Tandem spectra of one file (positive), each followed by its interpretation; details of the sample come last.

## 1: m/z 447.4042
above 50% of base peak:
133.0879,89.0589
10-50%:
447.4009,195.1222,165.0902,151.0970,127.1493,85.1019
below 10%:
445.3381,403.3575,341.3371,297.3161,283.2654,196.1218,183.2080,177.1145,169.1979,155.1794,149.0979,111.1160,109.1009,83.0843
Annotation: C26H55O5+; most likely C26H54O5 as [M+H]+. No structure assigned. (p = 0.91). tR 429 s.
Structure candidates for C26H54O5 [M+H]+, most likely first: 2-[2-[2-(2-octadecoxyethoxy)ethoxy]ethoxy]ethanol, CCCCCCCCCCCCCCCCCCOCCOCCOCCOCCO: 0.49; none of these: 0.51
Annotated peaks: 85.1019 C6H13+; 109.1009 C8H13+; 111.1160 C8H15+; 151.0970 C6H15O4+; 155.1794 C11H23+; 195.1222 C8H19O5+; 447.4009 precursor

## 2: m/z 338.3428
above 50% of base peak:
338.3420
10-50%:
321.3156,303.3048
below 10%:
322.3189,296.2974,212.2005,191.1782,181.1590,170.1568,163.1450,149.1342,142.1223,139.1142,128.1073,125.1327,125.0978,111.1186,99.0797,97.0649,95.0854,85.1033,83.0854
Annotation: C22H44NO+; most likely C22H43NO as [M+H]+. No structure assigned. (p = 0.94). tR 440 s.
Annotated peaks: 83.0854 C6H11+; 95.0854 C7H11+; 97.0649 C6H9O+; 99.0797 C6H11O+; 125.1327 C9H17+; 128.1073 C7H14NO+; 142.1223 C8H16NO+; 181.1590 C12H21O+; 212.2005 C13H26NO+; 303.3048 C22H39+; 321.3156 C22H41O+; 338.3420 precursor

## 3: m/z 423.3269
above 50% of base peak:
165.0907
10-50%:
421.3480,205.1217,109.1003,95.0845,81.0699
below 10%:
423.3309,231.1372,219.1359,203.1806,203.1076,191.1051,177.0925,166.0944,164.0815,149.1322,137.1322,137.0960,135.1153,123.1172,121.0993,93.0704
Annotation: Composition C29H43O2+; not identified further. Likely class: Prenol lipids. (p = 1.00). tR 477 s.
Structure candidates, most likely first: Vatiquinone, CC(C)=CCCC(C)=CCCC(C)=CCCC(C)(O)CCC1=C(C)C(=O)C(C)=C(C)C1=O as [M+H-H2O]+: 0.30; CC(C)=CCCC(C)=CC=CC(C)=CCCC1(C)CCc2c(C)c(O)c(C)c(C)c2O1 as [M+H]+: 0.10; none of these: 0.60
Annotated peaks: 81.0699 C6H9+; 93.0704 C7H9+; 95.0845 C7H11+; 109.1003 C8H13+; 123.1172 C9H15+; 137.0960 C9H13O+; 137.1322 C10H17+; 149.1322 C11H17+; 165.0907 C10H13O2+; 205.1217 C13H17O2+; 231.1372 C15H19O2+

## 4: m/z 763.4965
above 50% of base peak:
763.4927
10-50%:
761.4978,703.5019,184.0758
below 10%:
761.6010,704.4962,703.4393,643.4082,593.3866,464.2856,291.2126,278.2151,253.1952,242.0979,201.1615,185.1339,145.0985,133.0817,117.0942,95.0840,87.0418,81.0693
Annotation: No confident match or formula. tR 373 s.

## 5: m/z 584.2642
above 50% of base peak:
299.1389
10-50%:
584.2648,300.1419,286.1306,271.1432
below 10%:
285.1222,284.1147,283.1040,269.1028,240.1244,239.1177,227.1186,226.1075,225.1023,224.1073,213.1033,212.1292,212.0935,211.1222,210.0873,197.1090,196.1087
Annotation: Unassigned. tR 418 s.

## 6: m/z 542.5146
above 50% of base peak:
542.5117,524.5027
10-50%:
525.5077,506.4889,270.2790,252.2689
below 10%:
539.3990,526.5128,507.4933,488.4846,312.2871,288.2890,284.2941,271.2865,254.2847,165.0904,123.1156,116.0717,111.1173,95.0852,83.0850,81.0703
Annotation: C33H68NO4+; most likely C33H67NO4 as [M+H]+. No structure assigned. (p = 0.96). tR 475 s.
Annotated peaks: 81.0703 C6H9+; 95.0852 C7H11+; 165.0904 C10H13O2+; 252.2689 C17H34N+; 270.2790 C17H36NO+; 284.2941 C18H38NO+; 288.2890 C17H38NO2+; 524.5027 C33H66NO3+; 542.5117 precursor

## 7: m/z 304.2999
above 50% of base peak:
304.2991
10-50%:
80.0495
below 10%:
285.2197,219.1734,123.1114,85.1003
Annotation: Composition C21H38N+; not identified further. (p = 1.00). tR 371 s.
Annotated peaks: 80.0495 C5H6N+; 85.1003 C6H13+; 304.2991 precursor

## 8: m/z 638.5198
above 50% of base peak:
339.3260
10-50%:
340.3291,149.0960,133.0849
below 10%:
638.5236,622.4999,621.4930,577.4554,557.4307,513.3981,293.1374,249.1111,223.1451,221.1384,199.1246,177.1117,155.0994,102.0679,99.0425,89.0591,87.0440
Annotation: C34H72NO9+; most likely C34H68O9 as [M+NH4]+. No structure assigned. (p = 0.92). tR 425 s.
Structure candidates for C34H68O9 [M+NH4]+, most likely first: CCCCCCCCCCCCCCCCCCCC(=O)OCCOCCOCCOCCOCCOCCOCCO (in silico): 0.18; CCCCCCCCC=CCCCCCCCCOCCOCCOCCOCCOCCOCCOCCOCCO: 0.07; none of these: 0.75
Annotated peaks: 87.0440 C4H7O2+; 149.0960 C10H13O+; 339.3260 C22H43O2+; 621.4930 C34H69O9+; 638.5236 precursor

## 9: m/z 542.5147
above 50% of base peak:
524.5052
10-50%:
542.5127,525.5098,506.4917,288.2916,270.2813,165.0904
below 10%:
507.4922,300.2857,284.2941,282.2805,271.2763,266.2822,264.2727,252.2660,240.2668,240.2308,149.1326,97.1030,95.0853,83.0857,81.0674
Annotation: C33H68NO4+; most likely C33H67NO4 as [M+H]+. No structure assigned. (p = 0.95). tR 474 s.
Annotated peaks: 83.0857 C6H11+; 95.0853 C7H11+; 149.1326 C11H17+; 165.0904 C10H13O2+; 240.2308 C15H30NO+; 240.2668 C16H34N+; 266.2822 C18H36N+; 284.2941 C18H38NO+; 506.4917 C33H64NO2+; 524.5052 C33H66NO3+; 542.5127 precursor

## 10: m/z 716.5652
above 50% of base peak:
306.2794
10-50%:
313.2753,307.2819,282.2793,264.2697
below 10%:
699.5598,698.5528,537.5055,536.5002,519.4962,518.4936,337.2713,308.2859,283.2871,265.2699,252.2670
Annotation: C40H78NO9+; most likely C40H77NO9 as [M+H]+. No structure assigned. (p = 0.97). tR 428 s.
Annotated peaks: 252.2670 C17H34N+; 282.2793 C18H36NO+; 306.2794 C20H36NO+; 313.2753 C22H35N+•; 518.4936 C34H64NO2+; 536.5002 C34H66NO3+; 698.5528 C40H76NO8+

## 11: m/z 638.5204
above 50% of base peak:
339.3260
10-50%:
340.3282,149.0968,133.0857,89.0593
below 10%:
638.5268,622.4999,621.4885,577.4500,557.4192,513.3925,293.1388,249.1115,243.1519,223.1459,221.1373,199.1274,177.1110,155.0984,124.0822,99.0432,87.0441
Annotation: C34H72NO9+; most likely C34H68O9 as [M+NH4]+. No structure assigned. (p = 0.90). tR 426 s.
Structure candidates for C34H68O9 [M+NH4]+, most likely first: CCCCCCCCCCCCCCCCCCCC(=O)OCCOCCOCCOCCOCCOCCOCCO (in silico): 0.18; CCCCCCCCC=CCCCCCCCCOCCOCCOCCOCCOCCOCCOCCOCCO: 0.07; none of these: 0.75
Annotated peaks: 87.0441 C4H7O2+; 249.1115 C14H17O4+; 339.3260 C22H43O2+

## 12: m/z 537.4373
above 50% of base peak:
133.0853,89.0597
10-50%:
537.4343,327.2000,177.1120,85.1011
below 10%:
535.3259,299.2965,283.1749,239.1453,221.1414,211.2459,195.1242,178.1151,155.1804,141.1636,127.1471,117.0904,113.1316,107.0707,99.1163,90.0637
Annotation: C29H61O8+; most likely C29H60O8 as [M+H]+. No structure assigned. (p = 0.98). tR 344 s.
Structure candidates for C29H60O8 [M+H]+, most likely first: CCCCCCCCCCCCCCCOCCOCCOCCOCCOCCOCCOCCO: 0.37; CC(C)CCCC(C)CCCC(C)CCOCCOCCOCCOCCOCCOCCOCCO: 0.03; none of these: 0.60
Annotated peaks: 85.1011 C6H13+; 99.1163 C7H15+; 107.0707 C4H11O3+; 113.1316 C8H17+; 117.0904 C6H13O2+; 127.1471 C9H19+; 141.1636 C10H21+; 283.1749 C12H27O7+; 327.2000 C14H31O8+; 537.4343 precursor

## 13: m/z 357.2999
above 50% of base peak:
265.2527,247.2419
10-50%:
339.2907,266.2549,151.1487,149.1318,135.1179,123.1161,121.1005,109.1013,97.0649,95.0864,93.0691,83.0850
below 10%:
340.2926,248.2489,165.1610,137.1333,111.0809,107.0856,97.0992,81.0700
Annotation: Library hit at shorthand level: MG 18:1 | C21H40O4 | [M+H]+. Double-bond position and branching are not determined. tR 357 s.
Annotated peaks: 81.0700 C6H9+; 83.0850 C6H11+; 93.0691 C7H9+; 97.0649 C6H9O+; 107.0856 C8H11+; 109.1013 C8H13+; 111.0809 C7H11O+; 121.1005 C9H13+; 123.1161 C9H15+; 149.1318 C11H17+; 151.1487 C11H19+; 247.2419 C18H31+; 265.2527 C18H33O+

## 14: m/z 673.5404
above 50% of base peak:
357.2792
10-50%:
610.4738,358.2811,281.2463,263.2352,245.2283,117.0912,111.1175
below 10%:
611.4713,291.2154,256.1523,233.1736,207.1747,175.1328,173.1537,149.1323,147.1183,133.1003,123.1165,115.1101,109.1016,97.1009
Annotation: Composition C42H73O6+; not identified further. (p = 0.91). tR 440 s.
Annotated peaks: 97.1009 C7H13+; 109.1016 C8H13+; 111.1175 C8H15+; 117.0912 C6H13O2+; 123.1165 C9H15+; 133.1003 C10H13+; 149.1323 C11H17+; 173.1537 C10H21O2+; 175.1328 C9H19O3+; 207.1747 C14H23O+; 233.1736 C12H25O4+; 263.2352 C18H31O+; 281.2463 C18H33O2+; 291.2154 C15H31O5+; 357.2792 C24H37O2+

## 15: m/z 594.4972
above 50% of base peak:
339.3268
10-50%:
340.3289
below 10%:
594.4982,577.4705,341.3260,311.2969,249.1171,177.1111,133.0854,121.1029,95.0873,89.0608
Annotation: No confident match or formula. tR 432 s.

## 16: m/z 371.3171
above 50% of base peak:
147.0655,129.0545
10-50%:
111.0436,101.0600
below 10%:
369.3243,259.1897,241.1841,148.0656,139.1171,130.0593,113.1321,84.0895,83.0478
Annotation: Tentative: Di(2-ethylhexyl) adipate (C22H42O4, [M+H]+), CCCCC(CC)COC(=O)CCCCC(=O)OCC(CC)CCCC, or a close isomer. tR 431 s.
Annotated peaks: 101.0600 C5H9O2+; 111.0436 C6H7O2+; 129.0545 C6H9O3+; 147.0655 C6H11O4+; 259.1897 C14H27O4+

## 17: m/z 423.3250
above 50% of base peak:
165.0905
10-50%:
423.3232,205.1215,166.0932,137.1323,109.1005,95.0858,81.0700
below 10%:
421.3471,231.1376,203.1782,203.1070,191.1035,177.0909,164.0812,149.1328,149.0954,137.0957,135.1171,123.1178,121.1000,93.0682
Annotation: Composition C29H43O2+; not identified further. (p = 1.00). tR 478 s.
Structure candidates, most likely first: Vatiquinone, CC(C)=CCCC(C)=CCCC(C)=CCCC(C)(O)CCC1=C(C)C(=O)C(C)=C(C)C1=O as [M+H-H2O]+: 0.30; CC(C)=CCCC(C)=CC=CC(C)=CCCC1(C)CCc2c(C)c(O)c(C)c(C)c2O1 as [M+H]+: 0.10; none of these: 0.60
Annotated peaks: 81.0700 C6H9+; 95.0858 C7H11+; 109.1005 C8H13+; 121.1000 C9H13+; 135.1171 C10H15+; 137.0957 C9H13O+; 137.1323 C10H17+; 149.0954 C10H13O+; 149.1328 C11H17+; 165.0905 C10H13O2+; 177.0909 C11H13O2+; 203.1070 C13H15O2+; 203.1782 C15H23+; 205.1215 C13H17O2+; 231.1376 C15H19O2+; 423.3232 precursor

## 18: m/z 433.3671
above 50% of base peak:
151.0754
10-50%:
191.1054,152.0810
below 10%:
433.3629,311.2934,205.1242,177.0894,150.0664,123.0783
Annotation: C28H49O3+; most likely C28H48O3 as [M+H]+. No structure assigned. (p = 0.96). tR 409 s.
Structure candidates for C28H48O3 [M+H]+, most likely first: 13'-Hydroxy-gamma-tocopherol, Cc1c(O)cc2c(c1C)OC(C)(CCCC(C)CCCC(C)CCCC(C)CO)CC2: 0.30; Cc1cc(O)c(C)c2c1OC(C)(CCCC(C)CCCC(C)CCCC(C)CO)CC2 (in silico): 0.04; none of these: 0.66
Annotated peaks: 151.0754 C9H11O2+; 191.1054 C12H15O2+; 311.2934 C20H39O2+; 433.3629 precursor

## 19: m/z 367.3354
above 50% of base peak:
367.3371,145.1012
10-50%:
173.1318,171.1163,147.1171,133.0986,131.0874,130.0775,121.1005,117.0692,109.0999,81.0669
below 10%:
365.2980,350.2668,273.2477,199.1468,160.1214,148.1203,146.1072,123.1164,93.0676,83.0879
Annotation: Composition C27H43+; not identified further. (p = 0.98). tR 407 s.
Annotated peaks: 117.0692 C9H9+; 121.1005 C9H13+; 123.1164 C9H15+; 130.0775 C10H10+•; 145.1012 C11H13+; 147.1171 C11H15+; 171.1163 C13H15+; 173.1318 C13H17+; 199.1468 C15H19+; 367.3371 precursor

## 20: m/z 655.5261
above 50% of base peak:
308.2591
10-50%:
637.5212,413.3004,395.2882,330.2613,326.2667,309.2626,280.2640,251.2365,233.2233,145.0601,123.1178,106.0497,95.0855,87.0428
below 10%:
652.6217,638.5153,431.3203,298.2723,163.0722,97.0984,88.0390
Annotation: C37H71N2O7+; most likely C37H70N2O7 as [M+H]+. No structure assigned. Likely class: Carboxylic acids and derivatives. (p = 0.96). tR 475 s.
Structure candidates for C37H70N2O7 [M+H]+, most likely first: CC(C)CCCCCCCCCCCC(=O)OC(CCCCCCCCCCCC(C)C)CC(=O)NCC(=O)NC(CO)C(=O)O: 0.45; NAGlySer 15:0/17:0, CCCCCCCCCCCCCCC(=O)OC(CCCCCCCC)CCCCCCCC(=O)NCC(=O)NC(CO)C(=O)O: 0.07; none of these: 0.48
Annotated peaks: 88.0390 C3H6NO2+; 95.0855 C7H11+; 106.0497 C3H8NO3+; 145.0601 C5H9N2O3+; 251.2365 C17H31O+; 280.2640 C18H34NO+; 298.2723 C18H36NO2+; 308.2591 C19H34NO2+; 326.2667 C19H36NO3+; 395.2882 C22H39N2O4+; 413.3004 C22H41N2O5+

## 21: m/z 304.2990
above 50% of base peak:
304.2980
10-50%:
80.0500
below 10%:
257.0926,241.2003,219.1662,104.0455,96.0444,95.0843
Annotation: Composition C21H38N+; not identified further. (p = 1.00). tR 372 s.
Annotated peaks: 80.0500 C5H6N+; 304.2980 precursor

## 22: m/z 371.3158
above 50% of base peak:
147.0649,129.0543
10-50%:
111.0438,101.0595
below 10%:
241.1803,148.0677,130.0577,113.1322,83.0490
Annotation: C22H42O4, seen as [M+H]+. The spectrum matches Di(2-ethylhexyl) adipate, CCCCC(CC)COC(=O)CCCCC(=O)OCC(CC)CCCC (MSI level 2). tR 434 s.
Annotated peaks: 101.0595 C5H9O2+; 111.0438 C6H7O2+; 129.0543 C6H9O3+; 147.0649 C6H11O4+; 241.1803 C14H25O3+ (*C(=O)CCCCC(=O)OCC(CC)CCCC)

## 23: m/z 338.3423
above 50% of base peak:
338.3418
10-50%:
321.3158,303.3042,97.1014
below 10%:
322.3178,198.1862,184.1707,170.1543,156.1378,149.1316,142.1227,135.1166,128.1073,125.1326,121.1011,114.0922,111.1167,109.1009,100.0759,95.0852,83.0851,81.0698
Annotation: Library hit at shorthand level: FA 22:1 amide | C22H43NO | [M+H]+. tR 442 s.
Annotated peaks: 81.0698 C6H9+; 83.0851 C6H11+; 95.0852 C7H11+; 97.1014 C7H13+; 100.0759 C5H10NO+; 109.1009 C8H13+; 111.1167 C8H15+; 121.1011 C9H13+; 125.1326 C9H17+; 128.1073 C7H14NO+; 135.1166 C10H15+; 142.1227 C8H16NO+; 149.1316 C11H17+; 156.1378 C9H18NO+; 170.1543 C10H20NO+; 303.3042 C22H39+; 321.3158 C22H41O+; 338.3418 precursor

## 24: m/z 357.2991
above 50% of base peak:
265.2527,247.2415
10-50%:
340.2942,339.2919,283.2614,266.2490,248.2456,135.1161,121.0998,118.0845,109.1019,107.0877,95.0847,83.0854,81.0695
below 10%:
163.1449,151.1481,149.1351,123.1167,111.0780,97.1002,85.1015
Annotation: Lipid MG 18:1 (C21H40O4, [M+H]+), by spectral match. tR 358 s.
Annotated peaks: 81.0695 C6H9+; 83.0854 C6H11+; 85.1015 C6H13+; 95.0847 C7H11+; 97.1002 C7H13+; 109.1019 C8H13+; 123.1167 C9H15+; 135.1161 C10H15+; 151.1481 C11H19+; 247.2415 C18H31+; 265.2527 C18H33O+; 283.2614 C18H35O2+

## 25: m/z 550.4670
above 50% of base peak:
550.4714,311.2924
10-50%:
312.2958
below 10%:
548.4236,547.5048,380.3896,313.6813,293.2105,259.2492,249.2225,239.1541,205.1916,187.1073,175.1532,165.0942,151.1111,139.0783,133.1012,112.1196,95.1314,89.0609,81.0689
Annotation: Unassigned. tR 398 s.

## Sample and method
Organism or sample type: Homo sapiens
Instrument: maXis
Material: feces (swab extract)
Extract: 90% ethanol
Study: AMG 500 09202016
